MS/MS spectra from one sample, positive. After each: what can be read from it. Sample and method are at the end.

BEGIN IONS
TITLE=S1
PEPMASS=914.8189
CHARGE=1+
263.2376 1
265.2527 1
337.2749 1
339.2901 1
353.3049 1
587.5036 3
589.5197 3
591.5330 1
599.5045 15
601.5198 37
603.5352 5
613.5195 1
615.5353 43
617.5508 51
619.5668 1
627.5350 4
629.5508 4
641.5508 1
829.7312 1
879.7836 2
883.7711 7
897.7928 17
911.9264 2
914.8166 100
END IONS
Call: triacylglycerol; TG 55:4; C58H104O6; [M+NH4]+. Only the total of carbons and double bonds is known. It comes off at 629 s.
Annotated peaks: 587.5036: C38H67O4+ | 589.5197: C38H69O4+ | 599.5045: C39H67O4+ | 601.5198: C39H69O4+ | 603.5352: C39H71O4+ | 615.5353: C40H71O4+ | 617.5508: C40H73O4+ | 627.5350: C41H71O4+ | 629.5508: C41H73O4+ | 879.7836: C58H103O5+ (H2O + NH3 lost) | 897.7928: C58H105O6+ (NH3 lost) | 914.8166: precursor

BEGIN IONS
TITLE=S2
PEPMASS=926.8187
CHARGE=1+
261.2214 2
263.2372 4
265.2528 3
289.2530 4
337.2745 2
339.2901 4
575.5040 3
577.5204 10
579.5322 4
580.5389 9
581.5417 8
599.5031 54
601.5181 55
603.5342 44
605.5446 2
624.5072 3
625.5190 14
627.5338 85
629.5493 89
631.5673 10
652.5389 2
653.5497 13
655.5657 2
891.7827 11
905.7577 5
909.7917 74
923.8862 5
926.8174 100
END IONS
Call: Lipid: TG 56:5 (C59H104O6, [M+NH4]+). Sum composition; the individual chains are not resolved. It comes off at 626 s.
Annotated peaks: 263.2372: C18H31O+ | 289.2530: C20H33O+ | 339.2901: C21H39O3+ | 577.5204: C37H69O4+ | 599.5031: C39H67O4+ | 601.5181: C39H69O4+ | 603.5342: C39H71O4+ | 625.5190: C41H69O4+ | 627.5338: C41H71O4+ | 629.5493: C41H73O4+ | 631.5673: C41H75O4+ | 653.5497: C43H73O4+ | 891.7827: C59H103O5+ (H2O + NH3 lost) | 909.7917: C59H105O6+ (NH3 lost) | 926.8174: precursor

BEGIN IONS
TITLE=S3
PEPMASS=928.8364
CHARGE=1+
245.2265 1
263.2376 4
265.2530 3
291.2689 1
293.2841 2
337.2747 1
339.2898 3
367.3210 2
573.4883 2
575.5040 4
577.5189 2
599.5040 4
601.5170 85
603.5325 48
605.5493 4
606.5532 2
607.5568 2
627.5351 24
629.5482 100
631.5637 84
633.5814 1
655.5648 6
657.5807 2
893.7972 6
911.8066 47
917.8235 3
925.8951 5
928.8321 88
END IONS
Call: Lipid: TG 56:4 (C59H106O6, [M+NH4]+). Sum composition; the individual chains are not resolved. It comes off at 636 s.
Annotated peaks: 263.2376: C18H31O+ | 601.5170: C39H69O4+ | 603.5325: C39H71O4+ | 605.5493: C39H73O4+ | 627.5351: C41H71O4+ | 629.5482: C41H73O4+ | 631.5637: C41H75O4+ | 655.5648: C43H75O4+ | 893.7972: C59H105O5+ (H2O + NH3 lost) | 911.8066: C59H107O6+ (NH3 lost) | 928.8321: precursor

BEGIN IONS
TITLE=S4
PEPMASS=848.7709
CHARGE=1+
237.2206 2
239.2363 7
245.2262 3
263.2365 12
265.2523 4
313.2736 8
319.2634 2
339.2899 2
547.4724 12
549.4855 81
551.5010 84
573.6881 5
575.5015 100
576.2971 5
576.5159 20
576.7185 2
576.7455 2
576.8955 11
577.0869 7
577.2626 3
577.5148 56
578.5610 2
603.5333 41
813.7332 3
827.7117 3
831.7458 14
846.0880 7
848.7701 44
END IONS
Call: [M+NH4]+ of TG 50:2, C53H98O6 (rule-based lipid annotation). Sum composition; the individual chains are not resolved. It comes off at 618 s.
Annotated peaks: 239.2363: C16H31O+ | 263.2365: C18H31O+ | 313.2736: C19H37O3+ | 547.4724: C35H63O4+ | 549.4855: C35H65O4+ | 575.5015: C37H67O4+ | 603.5333: C39H71O4+ | 831.7458: C53H99O6+ (NH3 lost) | 848.7701: precursor

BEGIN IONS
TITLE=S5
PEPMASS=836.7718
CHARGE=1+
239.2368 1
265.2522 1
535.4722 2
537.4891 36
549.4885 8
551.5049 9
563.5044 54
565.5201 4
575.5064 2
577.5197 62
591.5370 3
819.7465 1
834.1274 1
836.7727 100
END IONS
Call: [M+NH4]+ of TG 49:1, C52H98O6 (rule-based lipid annotation). It comes off at 623 s.
Annotated peaks: 537.4891: C34H65O4+ | 549.4885: C35H65O4+ | 551.5049: C35H67O4+ | 563.5044: C36H67O4+ | 565.5201: C36H69O4+ | 577.5197: C37H69O4+ | 591.5370: C38H71O4+ | 836.7727: precursor

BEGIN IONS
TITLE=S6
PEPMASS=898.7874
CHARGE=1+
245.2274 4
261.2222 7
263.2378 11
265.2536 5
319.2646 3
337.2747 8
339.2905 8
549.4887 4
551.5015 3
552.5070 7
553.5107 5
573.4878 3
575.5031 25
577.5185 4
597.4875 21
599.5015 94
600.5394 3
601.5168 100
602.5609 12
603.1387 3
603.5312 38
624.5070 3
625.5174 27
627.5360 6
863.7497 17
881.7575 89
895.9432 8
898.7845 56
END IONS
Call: triacylglycerol; TG 54:5; C57H100O6; [M+NH4]+. It comes off at 614 s.
Annotated peaks: 245.2274: C18H29+ | 261.2222: C18H29O+ | 263.2378: C18H31O+ | 265.2536: C18H33O+ | 337.2747: C21H37O3+ | 339.2905: C21H39O3+ | 549.4887: C35H65O4+ | 575.5031: C37H67O4+ | 597.4875: C39H65O4+ | 599.5015: C39H67O4+ | 601.5168: C39H69O4+ | 602.5609: C40H74O3+• | 625.5174: C41H69O4+ | 627.5360: C41H71O4+ | 863.7497: C57H99O5+ (H2O + NH3 lost) | 881.7575: C57H101O6+ (NH3 lost) | 898.7845: precursor

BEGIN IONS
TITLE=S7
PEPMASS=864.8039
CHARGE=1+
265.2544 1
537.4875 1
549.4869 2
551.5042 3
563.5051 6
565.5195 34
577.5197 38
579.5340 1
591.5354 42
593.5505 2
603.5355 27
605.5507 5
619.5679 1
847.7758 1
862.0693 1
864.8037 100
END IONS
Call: Lipid: TG 51:1 (C54H102O6, [M+NH4]+). Only the total of carbons and double bonds is known. It comes off at 635 s.
Annotated peaks: 549.4869: C35H65O4+ | 551.5042: C35H67O4+ | 563.5051: C36H67O4+ | 565.5195: C36H69O4+ | 577.5197: C37H69O4+ | 591.5354: C38H71O4+ | 593.5505: C38H73O4+ | 605.5507: C39H73O4+ | 864.8037: precursor

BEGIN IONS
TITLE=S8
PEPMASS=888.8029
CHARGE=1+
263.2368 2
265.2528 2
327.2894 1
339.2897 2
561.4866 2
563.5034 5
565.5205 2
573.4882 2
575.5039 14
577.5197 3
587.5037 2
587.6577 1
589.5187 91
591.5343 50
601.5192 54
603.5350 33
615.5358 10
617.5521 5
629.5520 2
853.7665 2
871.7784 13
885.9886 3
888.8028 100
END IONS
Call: [M+NH4]+ of TG 53:3, C56H102O6 (rule-based lipid annotation). Only the total of carbons and double bonds is known. It comes off at 626 s.
Annotated peaks: 563.5034: C36H67O4+ | 575.5039: C37H67O4+ | 589.5187: C38H69O4+ | 591.5343: C38H71O4+ | 601.5192: C39H69O4+ | 603.5350: C39H71O4+ | 615.5358: C40H71O4+ | 617.5521: C40H73O4+ | 871.7784: C56H103O6+ (NH3 lost) | 888.8028: precursor

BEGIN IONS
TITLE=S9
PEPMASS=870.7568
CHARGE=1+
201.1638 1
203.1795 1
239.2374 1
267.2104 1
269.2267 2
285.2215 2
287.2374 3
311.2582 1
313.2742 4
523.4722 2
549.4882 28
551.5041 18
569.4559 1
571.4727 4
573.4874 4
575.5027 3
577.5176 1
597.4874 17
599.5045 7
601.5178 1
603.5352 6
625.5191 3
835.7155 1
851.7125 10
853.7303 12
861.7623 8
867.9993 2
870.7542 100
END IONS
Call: Lipid: TG 52:5 (C55H96O6, [M+NH4]+). It comes off at 606 s.
Annotated peaks: 203.1795: C15H23+ | 269.2267: C20H29+ | 285.2215: C20H29O+ | 287.2374: C20H31O+ | 311.2582: C19H35O3+ | 313.2742: C19H37O3+ | 523.4722: C33H63O4+ | 549.4882: C35H65O4+ | 551.5041: C35H67O4+ | 569.4559: C37H61O4+ | 571.4727: C37H63O4+ | 573.4874: C37H65O4+ | 575.5027: C37H67O4+ | 577.5176: C37H69O4+ | 597.4874: C39H65O4+ | 599.5045: C39H67O4+ | 601.5178: C39H69O4+ | 603.5352: C39H71O4+ | 625.5191: C41H69O4+ | 853.7303: C55H97O6+ (NH3 lost) | 870.7542: precursor

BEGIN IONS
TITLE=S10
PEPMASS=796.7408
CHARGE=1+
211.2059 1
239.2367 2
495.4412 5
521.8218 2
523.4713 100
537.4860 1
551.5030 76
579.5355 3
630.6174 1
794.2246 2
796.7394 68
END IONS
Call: Level 3: TG 46:0 | C49H94O6 | [M+NH4]+. Sum composition; the individual chains are not resolved. It comes off at 615 s.
Annotated peaks: 495.4412: C31H59O4+ | 523.4713: C33H63O4+ | 551.5030: C35H67O4+ | 796.7394: precursor

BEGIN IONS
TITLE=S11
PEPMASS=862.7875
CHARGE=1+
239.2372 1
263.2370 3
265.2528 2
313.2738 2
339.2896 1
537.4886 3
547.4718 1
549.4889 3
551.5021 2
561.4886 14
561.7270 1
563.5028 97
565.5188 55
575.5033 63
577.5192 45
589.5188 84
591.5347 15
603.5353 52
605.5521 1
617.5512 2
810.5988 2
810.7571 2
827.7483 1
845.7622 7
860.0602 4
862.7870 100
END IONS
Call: [M+NH4]+ of TG 51:2, C54H100O6 (rule-based lipid annotation). It comes off at 625 s.
Annotated peaks: 561.4886: C36H65O4+ | 563.5028: C36H67O4+ | 565.5188: C36H69O4+ | 575.5033: C37H67O4+ | 577.5192: C37H69O4+ | 589.5188: C38H69O4+ | 591.5347: C38H71O4+ | 603.5353: C39H71O4+ | 845.7622: C54H101O6+ (NH3 lost) | 862.7870: precursor

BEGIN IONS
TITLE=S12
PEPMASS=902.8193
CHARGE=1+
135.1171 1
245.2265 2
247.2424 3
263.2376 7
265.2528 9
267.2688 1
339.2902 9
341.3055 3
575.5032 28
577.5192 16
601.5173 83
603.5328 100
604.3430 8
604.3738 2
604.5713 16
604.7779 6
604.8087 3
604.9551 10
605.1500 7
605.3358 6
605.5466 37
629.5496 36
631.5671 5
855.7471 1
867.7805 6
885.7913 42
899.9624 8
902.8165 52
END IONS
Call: Level 3: TG 54:3 | C57H104O6 | [M+NH4]+. It comes off at 634 s.
Annotated peaks: 263.2376: C18H31O+ | 265.2528: C18H33O+ | 339.2902: C21H39O3+ | 575.5032: C37H67O4+ | 577.5192: C37H69O4+ | 601.5173: C39H69O4+ | 603.5328: C39H71O4+ | 629.5496: C41H73O4+ | 631.5671: C41H75O4+ | 867.7805: C57H103O5+ (H2O + NH3 lost) | 885.7913: C57H105O6+ (NH3 lost) | 902.8165: precursor

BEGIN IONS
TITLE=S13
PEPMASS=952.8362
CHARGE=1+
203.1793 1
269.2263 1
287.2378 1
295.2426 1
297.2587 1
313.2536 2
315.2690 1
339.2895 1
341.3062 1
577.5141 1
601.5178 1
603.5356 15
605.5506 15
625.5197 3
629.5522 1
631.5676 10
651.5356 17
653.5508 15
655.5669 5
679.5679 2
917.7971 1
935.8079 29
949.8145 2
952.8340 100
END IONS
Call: triacylglycerol; TG 58:6; C61H106O6; [M+NH4]+. Only the total of carbons and double bonds is known. It comes off at 634 s.
Annotated peaks: 313.2536: C22H33O+ | 339.2895: C21H39O3+ | 341.3062: C21H41O3+ | 601.5178: C39H69O4+ | 603.5356: C39H71O4+ | 605.5506: C39H73O4+ | 625.5197: C41H69O4+ | 631.5676: C41H75O4+ | 651.5356: C43H71O4+ | 653.5508: C43H73O4+ | 655.5669: C43H75O4+ | 679.5679: C45H75O4+ | 917.7971: C61H105O5+ (H2O + NH3 lost) | 935.8079: C61H107O6+ (NH3 lost) | 952.8340: precursor

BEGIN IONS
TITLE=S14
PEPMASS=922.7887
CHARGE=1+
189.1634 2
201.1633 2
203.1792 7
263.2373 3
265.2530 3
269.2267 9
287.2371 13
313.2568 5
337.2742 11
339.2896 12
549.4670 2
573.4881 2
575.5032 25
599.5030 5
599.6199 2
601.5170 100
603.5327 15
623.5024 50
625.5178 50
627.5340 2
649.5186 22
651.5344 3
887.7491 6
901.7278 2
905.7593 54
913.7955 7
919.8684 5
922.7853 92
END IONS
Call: triacylglycerol; TG 56:7; C59H100O6; [M+NH4]+. It comes off at 609 s.
Annotated peaks: 203.1792: C15H23+ | 269.2267: C20H29+ | 287.2371: C20H31O+ | 337.2742: C21H37O3+ | 339.2896: C21H39O3+ | 575.5032: C37H67O4+ | 599.5030: C39H67O4+ | 601.5170: C39H69O4+ | 603.5327: C39H71O4+ | 623.5024: C41H67O4+ | 625.5178: C41H69O4+ | 649.5186: C43H69O4+ | 887.7491: C59H99O5+ (H2O + NH3 lost) | 905.7593: C59H101O6+ (NH3 lost) | 922.7853: precursor

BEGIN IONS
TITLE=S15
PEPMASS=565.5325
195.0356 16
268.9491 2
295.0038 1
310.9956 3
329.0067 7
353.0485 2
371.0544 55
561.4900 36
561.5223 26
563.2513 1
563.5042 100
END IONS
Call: Not annotated. It comes off at 628 s.

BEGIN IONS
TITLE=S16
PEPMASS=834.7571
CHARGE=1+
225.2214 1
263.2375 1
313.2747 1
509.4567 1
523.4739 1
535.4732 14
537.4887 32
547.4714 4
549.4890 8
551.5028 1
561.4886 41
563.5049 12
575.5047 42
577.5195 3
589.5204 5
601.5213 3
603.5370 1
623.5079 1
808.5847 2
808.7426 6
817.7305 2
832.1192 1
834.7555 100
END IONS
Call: Level 3: TG 49:2 | C52H96O6 | [M+NH4]+. Only the total of carbons and double bonds is known. It comes off at 611 s.
Annotated peaks: 535.4732: C34H63O4+ | 537.4887: C34H65O4+ | 547.4714: C35H63O4+ | 549.4890: C35H65O4+ | 561.4886: C36H65O4+ | 563.5049: C36H67O4+ | 575.5047: C37H67O4+ | 577.5195: C37H69O4+ | 589.5204: C38H69O4+ | 808.7426: C50H98NO6+ (C2H2 lost) | 817.7305: C52H97O6+ (NH3 lost) | 834.7555: precursor

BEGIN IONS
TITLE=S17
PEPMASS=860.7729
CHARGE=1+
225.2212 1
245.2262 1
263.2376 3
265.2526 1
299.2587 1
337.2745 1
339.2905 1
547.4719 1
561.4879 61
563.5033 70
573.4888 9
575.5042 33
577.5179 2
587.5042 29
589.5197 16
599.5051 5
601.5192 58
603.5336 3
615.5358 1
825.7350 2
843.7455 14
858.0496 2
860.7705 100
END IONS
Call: Lipid: TG 51:3 (C54H98O6, [M+NH4]+). It comes off at 613 s.
Annotated peaks: 263.2376: C18H31O+ | 561.4879: C36H65O4+ | 563.5033: C36H67O4+ | 573.4888: C37H65O4+ | 575.5042: C37H67O4+ | 587.5042: C38H67O4+ | 589.5197: C38H69O4+ | 601.5192: C39H69O4+ | 603.5336: C39H71O4+ | 843.7455: C54H99O6+ (NH3 lost) | 860.7705: precursor

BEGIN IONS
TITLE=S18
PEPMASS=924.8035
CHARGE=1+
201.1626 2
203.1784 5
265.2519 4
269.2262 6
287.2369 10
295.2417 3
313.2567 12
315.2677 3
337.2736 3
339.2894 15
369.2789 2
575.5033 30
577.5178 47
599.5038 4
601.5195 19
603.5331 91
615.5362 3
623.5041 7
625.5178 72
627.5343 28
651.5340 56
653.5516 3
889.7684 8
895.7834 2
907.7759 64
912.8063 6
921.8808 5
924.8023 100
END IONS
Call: Lipid: TG 56:6 (C59H102O6, [M+NH4]+). It comes off at 619 s.
Annotated peaks: 265.2519: C18H33O+ | 269.2262: C20H29+ | 287.2369: C20H31O+ | 339.2894: C21H39O3+ | 575.5033: C37H67O4+ | 577.5178: C37H69O4+ | 599.5038: C39H67O4+ | 601.5195: C39H69O4+ | 603.5331: C39H71O4+ | 623.5041: C41H67O4+ | 625.5178: C41H69O4+ | 627.5343: C41H71O4+ | 651.5340: C43H71O4+ | 889.7684: C59H101O5+ (H2O + NH3 lost) | 907.7759: C59H103O6+ (NH3 lost) | 924.8023: precursor

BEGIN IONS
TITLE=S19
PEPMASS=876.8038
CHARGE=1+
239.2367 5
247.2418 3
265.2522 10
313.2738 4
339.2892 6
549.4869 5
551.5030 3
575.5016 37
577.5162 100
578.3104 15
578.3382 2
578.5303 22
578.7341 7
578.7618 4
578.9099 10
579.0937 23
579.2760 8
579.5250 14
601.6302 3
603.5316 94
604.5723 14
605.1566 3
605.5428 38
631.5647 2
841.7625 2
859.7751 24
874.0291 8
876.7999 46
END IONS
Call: Level 3: TG 52:2 | C55H102O6 | [M+NH4]+. Only the total of carbons and double bonds is known. It comes off at 631 s.
Annotated peaks: 239.2367: C16H31O+ | 265.2522: C18H33O+ | 313.2738: C19H37O3+ | 339.2892: C21H39O3+ | 549.4869: C35H65O4+ | 575.5016: C37H67O4+ | 859.7751: C55H103O6+ (NH3 lost) | 876.7999: precursor

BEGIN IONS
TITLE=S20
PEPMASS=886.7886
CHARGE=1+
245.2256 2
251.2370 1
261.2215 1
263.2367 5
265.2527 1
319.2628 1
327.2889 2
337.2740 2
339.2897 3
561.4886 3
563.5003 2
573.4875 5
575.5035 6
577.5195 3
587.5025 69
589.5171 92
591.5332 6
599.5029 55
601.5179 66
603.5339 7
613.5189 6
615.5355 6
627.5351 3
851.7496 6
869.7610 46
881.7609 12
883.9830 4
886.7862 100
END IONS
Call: triacylglycerol; TG 53:4; C56H100O6; [M+NH4]+. Only the total of carbons and double bonds is known. It comes off at 616 s.
Annotated peaks: 263.2367: C18H31O+ | 573.4875: C37H65O4+ | 575.5035: C37H67O4+ | 587.5025: C38H67O4+ | 589.5171: C38H69O4+ | 591.5332: C38H71O4+ | 599.5029: C39H67O4+ | 601.5179: C39H69O4+ | 603.5339: C39H71O4+ | 613.5189: C40H69O4+ | 615.5355: C40H71O4+ | 851.7496: C56H99O5+ (H2O + NH3 lost) | 869.7610: C56H101O6+ (NH3 lost) | 886.7862: precursor

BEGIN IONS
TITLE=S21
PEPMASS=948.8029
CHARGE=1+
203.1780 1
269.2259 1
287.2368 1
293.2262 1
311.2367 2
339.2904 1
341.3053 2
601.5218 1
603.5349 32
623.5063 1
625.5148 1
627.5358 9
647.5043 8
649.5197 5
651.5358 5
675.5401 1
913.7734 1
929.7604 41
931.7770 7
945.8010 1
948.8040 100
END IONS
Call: triacylglycerol; TG 58:8; C61H102O6; [M+NH4]+. It comes off at 619 s.
Annotated peaks: 311.2367: C22H31O+ | 341.3053: C21H41O3+ | 603.5349: C39H71O4+ | 627.5358: C41H71O4+ | 647.5043: C43H67O4+ | 649.5197: C43H69O4+ | 651.5358: C43H71O4+ | 931.7770: C61H103O6+ (NH3 lost) | 948.8040: precursor

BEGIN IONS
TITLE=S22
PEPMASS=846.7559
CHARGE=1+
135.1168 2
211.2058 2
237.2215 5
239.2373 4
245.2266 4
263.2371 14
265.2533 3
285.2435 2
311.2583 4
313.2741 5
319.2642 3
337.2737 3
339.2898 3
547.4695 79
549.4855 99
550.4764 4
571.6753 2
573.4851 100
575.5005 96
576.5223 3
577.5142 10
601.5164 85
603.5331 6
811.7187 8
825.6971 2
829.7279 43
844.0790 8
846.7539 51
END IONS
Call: triacylglycerol; TG 50:3; C53H96O6; [M+NH4]+. It comes off at 606 s.
Annotated peaks: 237.2215: C16H29O+ | 245.2266: C18H29+ | 263.2371: C18H31O+ | 313.2741: C19H37O3+ | 549.4855: C35H65O4+ | 603.5331: C39H71O4+ | 811.7187: C53H95O5+ (H2O + NH3 lost) | 829.7279: C53H97O6+ (NH3 lost) | 846.7539: precursor

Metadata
Organism: Rattus norvegicus
Preparation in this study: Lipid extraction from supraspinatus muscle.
This injection: setting: left shoulder; health: rotator cuff tear; time: 30 days after surgery; material: supraspinatus muscle
Project: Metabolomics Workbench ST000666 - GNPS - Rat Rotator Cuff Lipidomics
